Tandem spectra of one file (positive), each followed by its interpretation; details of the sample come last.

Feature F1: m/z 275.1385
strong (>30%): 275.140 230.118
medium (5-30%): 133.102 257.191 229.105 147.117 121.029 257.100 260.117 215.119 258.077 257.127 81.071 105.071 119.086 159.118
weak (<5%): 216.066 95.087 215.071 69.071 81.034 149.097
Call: Peaks explained: 230.118 C14H16NO2+, 133.102 C10H13+. Best ion formula, uncertain: C15H19N2O3+. Eluted at 10.0 min.

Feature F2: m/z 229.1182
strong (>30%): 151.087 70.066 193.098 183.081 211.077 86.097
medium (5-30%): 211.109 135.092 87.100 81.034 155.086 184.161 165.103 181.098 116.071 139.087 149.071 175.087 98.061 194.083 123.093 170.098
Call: Fragments: 193.098 C10H13N2O2+, 151.087 C8H11N2O+, 86.097 C5H12N+, 70.066 C4H8N+. C10H17N2O4+; most likely C10H16N2O4 as [M+H]+. No structure assigned. Eluted at 10.0 min.

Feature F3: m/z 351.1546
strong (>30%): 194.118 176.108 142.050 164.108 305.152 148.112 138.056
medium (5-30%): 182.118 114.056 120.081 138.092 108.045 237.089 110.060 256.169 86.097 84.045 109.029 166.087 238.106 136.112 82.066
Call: Assigned ions: 194.118 C11H16NO2+, 176.108 C11H14NO+, 164.108 C10H14NO+, 142.050 C6H8NO3+. Best ion formula, uncertain: C17H23N2O6+. Eluted at 10.0 min.

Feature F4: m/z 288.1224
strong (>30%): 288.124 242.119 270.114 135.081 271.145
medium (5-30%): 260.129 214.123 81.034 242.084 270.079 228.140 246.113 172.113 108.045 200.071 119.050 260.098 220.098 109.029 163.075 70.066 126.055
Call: Fragment formulas: 270.114 C16H16NO3+, 242.119 C15H16NO2+, 135.081 C9H11O+. Ion formula C16H18NO4+; adduct and structure open. Eluted at 10.2 min.

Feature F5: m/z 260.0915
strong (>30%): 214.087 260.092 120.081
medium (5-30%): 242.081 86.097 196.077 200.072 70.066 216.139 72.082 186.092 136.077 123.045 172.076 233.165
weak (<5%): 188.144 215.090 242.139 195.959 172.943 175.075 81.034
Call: C14H14NO4+; most likely C14H13NO4 as [M+H]+. No structure assigned. Eluted at 10.0 min.

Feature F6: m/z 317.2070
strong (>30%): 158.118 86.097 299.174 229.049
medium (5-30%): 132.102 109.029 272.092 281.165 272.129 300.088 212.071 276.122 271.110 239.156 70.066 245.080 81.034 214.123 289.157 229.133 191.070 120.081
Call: Fragment formulas: 158.118 C8H16NO2+, 132.102 C6H14NO2+, 109.029 C6H5O2+, 86.097 C5H12N+, 81.034 C5H5O+, 70.066 C4H8N+. C15H29N2O5+; most likely C15H28N2O5 as [M+H]+. No structure assigned. Eluted at 10.0 min.

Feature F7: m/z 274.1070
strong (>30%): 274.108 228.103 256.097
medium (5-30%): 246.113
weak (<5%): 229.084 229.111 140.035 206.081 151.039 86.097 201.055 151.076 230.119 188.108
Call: Fragments: 256.097 C15H14NO3+, 246.113 C14H16NO3+, 228.103 C14H14NO2+, 140.035 C6H6NO3+. Ion formula C15H16NO4+; adduct and structure open. Eluted at 10.1 min.

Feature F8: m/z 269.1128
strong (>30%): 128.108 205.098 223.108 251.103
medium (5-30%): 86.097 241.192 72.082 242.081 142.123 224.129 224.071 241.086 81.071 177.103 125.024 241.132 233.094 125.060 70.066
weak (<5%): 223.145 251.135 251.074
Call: Peaks explained: 223.108 C11H15N2O3+, 205.098 C11H13N2O2+, 128.108 C7H14NO+. Ion formula C12H17N2O5+; adduct and structure open. Eluted at 10.1 min.

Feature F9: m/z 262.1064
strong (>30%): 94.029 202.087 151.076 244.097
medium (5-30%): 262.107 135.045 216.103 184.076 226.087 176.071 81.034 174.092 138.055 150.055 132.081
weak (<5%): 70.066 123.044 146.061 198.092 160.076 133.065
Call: Best ion formula, uncertain: C14H16NO4+. Another ion of the same compound would help confirm this. Eluted at 10.0 min.

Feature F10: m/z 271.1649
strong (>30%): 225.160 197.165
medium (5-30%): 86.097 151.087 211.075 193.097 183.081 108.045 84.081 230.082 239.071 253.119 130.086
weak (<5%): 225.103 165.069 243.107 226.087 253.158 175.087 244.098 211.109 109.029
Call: Peaks explained: 225.160 C12H21N2O2+, 197.165 C11H21N2O+. C13H23N2O4+; most likely C13H22N2O4 as [M+H]+. No structure assigned. Eluted at 10.0 min.

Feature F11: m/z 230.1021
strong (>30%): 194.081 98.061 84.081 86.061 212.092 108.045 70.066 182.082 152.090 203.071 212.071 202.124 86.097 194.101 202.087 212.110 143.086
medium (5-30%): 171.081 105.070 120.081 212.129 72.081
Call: Fragments: 212.092 C10H14NO4+, 194.081 C10H12NO3+, 108.045 C6H6NO+, 98.061 C5H8NO+, 86.061 C4H8NO+, 84.081 C5H10N+. Ion formula C10H16NO5+; adduct and structure open. Eluted at 10.1 min.

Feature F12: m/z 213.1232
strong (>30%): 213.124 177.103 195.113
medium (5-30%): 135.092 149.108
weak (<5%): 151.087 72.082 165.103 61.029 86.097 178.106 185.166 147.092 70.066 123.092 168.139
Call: Assigned ions: 195.113 C10H15N2O2+, 177.103 C10H13N2O+. Ion formula C10H17N2O3+; adduct and structure open. Class: Diazines. Eluted at 10.0 min.

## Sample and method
Source given for the study: cereal vinegar sediment (food)
MS platform: Q Exactive HF-X
Study design: Untargeted LC-MS/MS profiling of the metabolite composition of cereal vinegar sediment, a precipitate from traditional grain vinegar. Runs are replicate extracts of the same sediment in positive mode; the hepatoprotective mouse study is not part of these runs.
Preparation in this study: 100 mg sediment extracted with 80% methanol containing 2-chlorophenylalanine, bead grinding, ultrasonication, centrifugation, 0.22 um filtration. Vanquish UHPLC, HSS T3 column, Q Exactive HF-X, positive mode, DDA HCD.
Extract: 80% methanol
Material: cereal vinegar sediment
Method: positive mode, HSS T3, Q Exactive HF-X
Data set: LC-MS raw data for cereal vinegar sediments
Tags: cereal vinegar sediment, LC-MS
Accession: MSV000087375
